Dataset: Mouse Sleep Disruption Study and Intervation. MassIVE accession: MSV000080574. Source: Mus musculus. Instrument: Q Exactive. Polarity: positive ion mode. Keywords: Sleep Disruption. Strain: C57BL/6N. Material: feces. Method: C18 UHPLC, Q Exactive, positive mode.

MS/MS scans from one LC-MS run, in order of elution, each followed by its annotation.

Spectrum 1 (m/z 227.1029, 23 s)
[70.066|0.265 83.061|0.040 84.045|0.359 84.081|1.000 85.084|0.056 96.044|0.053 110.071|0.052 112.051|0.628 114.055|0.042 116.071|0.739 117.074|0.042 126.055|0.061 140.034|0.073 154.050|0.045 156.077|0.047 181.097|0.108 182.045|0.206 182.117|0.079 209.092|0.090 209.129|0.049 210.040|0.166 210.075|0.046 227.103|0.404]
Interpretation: C10H15N2O4+; most likely C10H14N2O4 as [M+H]+. No structure assigned. Likely class: Carboxylic acids and derivatives.

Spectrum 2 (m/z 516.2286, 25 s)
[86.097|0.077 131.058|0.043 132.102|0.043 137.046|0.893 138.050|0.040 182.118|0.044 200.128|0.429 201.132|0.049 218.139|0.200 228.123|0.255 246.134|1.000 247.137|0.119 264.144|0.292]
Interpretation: Unknown.

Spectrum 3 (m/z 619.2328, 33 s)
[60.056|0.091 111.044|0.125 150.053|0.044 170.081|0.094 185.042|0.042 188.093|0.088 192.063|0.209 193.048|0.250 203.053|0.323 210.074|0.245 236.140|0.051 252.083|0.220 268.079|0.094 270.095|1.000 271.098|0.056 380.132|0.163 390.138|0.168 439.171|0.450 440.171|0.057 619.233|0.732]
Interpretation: Not annotated.

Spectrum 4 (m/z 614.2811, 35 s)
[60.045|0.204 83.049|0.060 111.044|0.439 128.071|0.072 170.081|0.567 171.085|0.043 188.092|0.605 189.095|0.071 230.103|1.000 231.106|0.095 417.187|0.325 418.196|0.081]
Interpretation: Unknown.

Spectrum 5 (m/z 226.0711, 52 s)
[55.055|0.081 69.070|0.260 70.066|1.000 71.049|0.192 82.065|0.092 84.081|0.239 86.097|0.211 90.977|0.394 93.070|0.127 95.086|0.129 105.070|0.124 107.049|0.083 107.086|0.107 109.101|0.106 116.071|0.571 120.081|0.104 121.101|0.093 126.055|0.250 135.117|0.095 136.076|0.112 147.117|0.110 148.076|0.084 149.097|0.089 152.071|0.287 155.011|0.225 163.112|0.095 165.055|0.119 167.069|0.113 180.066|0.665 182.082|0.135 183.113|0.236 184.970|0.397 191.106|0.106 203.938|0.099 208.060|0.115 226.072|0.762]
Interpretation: C10H12NO5+; most likely C10H11NO5 as [M+H]+. No structure assigned. Likely class: Carboxylic acids and derivatives.

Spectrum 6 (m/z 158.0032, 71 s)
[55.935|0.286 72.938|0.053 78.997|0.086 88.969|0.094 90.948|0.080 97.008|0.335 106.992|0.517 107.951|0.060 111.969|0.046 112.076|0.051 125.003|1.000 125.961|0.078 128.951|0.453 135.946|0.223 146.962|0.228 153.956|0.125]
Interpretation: No annotation.

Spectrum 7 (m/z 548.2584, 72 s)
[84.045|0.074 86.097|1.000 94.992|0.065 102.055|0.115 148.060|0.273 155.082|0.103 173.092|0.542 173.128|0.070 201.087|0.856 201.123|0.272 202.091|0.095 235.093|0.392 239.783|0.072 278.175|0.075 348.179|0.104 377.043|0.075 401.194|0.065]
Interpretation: Fragment formulas: 235.093 C8H15N2O6+, 201.123 C9H17N2O3+, 201.087 C8H13N2O4+, 173.092 C7H13N2O3+, 148.060 C5H10NO4+, 86.097 C5H12N+. C22H38N5O11+; most likely C22H37N5O11 as [M+H]+. No structure assigned. Likely class: Polypeptides.

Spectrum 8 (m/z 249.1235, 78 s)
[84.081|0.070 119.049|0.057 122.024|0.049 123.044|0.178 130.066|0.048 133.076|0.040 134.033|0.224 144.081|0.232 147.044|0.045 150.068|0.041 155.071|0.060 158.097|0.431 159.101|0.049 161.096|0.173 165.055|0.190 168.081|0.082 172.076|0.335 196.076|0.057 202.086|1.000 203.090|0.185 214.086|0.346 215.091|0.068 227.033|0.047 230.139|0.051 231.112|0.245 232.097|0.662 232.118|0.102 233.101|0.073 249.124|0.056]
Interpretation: The ion is C13H17N2O3+.

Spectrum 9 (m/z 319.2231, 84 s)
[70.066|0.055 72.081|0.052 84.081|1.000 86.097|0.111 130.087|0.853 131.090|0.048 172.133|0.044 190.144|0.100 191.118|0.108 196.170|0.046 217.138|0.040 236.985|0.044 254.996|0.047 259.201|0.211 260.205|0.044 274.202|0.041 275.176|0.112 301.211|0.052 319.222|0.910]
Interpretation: C15H31N2O5+; most likely C15H30N2O5 as [M+H]+. No structure assigned. Likely class: Carboxylic acids and derivatives.

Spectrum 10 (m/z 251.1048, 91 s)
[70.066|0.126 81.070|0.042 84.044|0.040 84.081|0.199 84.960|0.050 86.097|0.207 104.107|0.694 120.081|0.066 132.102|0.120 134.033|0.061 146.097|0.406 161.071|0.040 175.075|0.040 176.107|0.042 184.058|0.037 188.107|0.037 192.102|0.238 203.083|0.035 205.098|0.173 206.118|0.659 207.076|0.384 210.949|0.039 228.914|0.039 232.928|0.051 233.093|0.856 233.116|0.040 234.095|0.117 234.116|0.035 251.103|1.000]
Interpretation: The ion is C12H15N2O4+.

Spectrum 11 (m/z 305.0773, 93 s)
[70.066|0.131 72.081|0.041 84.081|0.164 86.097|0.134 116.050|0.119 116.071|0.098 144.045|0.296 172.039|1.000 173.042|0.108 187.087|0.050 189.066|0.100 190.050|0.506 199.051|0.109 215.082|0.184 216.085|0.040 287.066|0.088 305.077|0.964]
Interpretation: Peaks explained: 190.050 C10H8NO3+, 172.039 C10H6NO2+, 144.045 C9H6NO+. C14H13N2O6+; most likely C14H12N2O6 as [M+H]+. No structure assigned. Likely class: Carboxylic acids and derivatives.

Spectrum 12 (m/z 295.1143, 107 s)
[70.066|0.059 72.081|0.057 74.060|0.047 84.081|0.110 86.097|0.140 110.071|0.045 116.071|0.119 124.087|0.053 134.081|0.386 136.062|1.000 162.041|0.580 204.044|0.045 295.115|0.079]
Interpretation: C11H15N6O4+; most likely C11H14N6O4 as [M+H]+. No structure assigned.
Structure candidates for C11H14N6O4 [M+H]+, most likely first: 0.21 COC(=O)C(NC(=O)Nc1ncnc2nc[nH]c12)C(C)O (in silico); 0.79 none of these

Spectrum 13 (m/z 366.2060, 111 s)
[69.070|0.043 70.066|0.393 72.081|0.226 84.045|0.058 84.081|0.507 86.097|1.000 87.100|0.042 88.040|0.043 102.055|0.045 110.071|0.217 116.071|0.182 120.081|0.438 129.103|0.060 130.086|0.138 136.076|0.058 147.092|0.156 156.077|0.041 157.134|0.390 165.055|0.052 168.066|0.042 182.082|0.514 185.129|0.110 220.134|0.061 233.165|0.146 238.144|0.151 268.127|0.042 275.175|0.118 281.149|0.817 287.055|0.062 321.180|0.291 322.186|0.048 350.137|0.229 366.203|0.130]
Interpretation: C18H28N3O5+; most likely C18H27N3O5 as [M+H]+. No structure assigned. Likely class: Polypeptides.

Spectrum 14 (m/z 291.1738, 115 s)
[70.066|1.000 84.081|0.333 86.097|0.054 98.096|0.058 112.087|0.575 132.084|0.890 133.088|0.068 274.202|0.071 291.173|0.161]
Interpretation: C13H27N2O3S+; most likely C13H26N2O3S as [M+H]+. No structure assigned. Likely class: Carboxylic acids and derivatives.

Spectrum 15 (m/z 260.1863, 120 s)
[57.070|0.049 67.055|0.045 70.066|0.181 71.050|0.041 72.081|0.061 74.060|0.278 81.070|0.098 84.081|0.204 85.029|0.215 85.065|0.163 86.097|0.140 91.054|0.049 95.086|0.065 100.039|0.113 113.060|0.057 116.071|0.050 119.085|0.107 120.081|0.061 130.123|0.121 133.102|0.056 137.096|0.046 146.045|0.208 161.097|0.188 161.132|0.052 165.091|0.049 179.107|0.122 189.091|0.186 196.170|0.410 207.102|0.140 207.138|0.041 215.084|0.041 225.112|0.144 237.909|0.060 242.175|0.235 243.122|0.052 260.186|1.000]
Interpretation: Best ion formula, uncertain: C13H26NO4+.

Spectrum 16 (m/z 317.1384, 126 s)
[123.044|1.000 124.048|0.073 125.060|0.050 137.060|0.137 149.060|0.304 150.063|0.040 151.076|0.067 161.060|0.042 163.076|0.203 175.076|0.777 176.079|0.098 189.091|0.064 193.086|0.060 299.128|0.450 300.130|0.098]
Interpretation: Fragment formulas: 299.128 C18H19O4+, 175.076 C11H11O2+, 123.044 C7H7O2+. The ion is C18H21O5+.

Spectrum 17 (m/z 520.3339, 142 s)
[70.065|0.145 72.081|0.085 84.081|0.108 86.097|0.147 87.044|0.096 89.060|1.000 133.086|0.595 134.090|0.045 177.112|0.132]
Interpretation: Peaks explained: 177.112 C8H17O4+, 133.086 C6H13O3+, 89.060 C4H9O2+, 87.044 C4H7O2+. The ion is C22H50NO12+. Likely class: Organooxygen compounds.

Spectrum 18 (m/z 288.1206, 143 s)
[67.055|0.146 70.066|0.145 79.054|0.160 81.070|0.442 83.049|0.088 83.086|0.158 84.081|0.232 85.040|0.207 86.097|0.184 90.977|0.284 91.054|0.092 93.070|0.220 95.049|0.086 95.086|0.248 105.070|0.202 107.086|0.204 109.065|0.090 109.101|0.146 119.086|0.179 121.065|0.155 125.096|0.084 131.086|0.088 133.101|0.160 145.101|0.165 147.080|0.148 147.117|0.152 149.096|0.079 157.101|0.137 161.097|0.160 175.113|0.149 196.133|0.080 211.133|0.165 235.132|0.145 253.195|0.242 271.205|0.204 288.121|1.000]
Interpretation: The ion is C14H19NNaO4+. Another ion of the same compound would help confirm this.
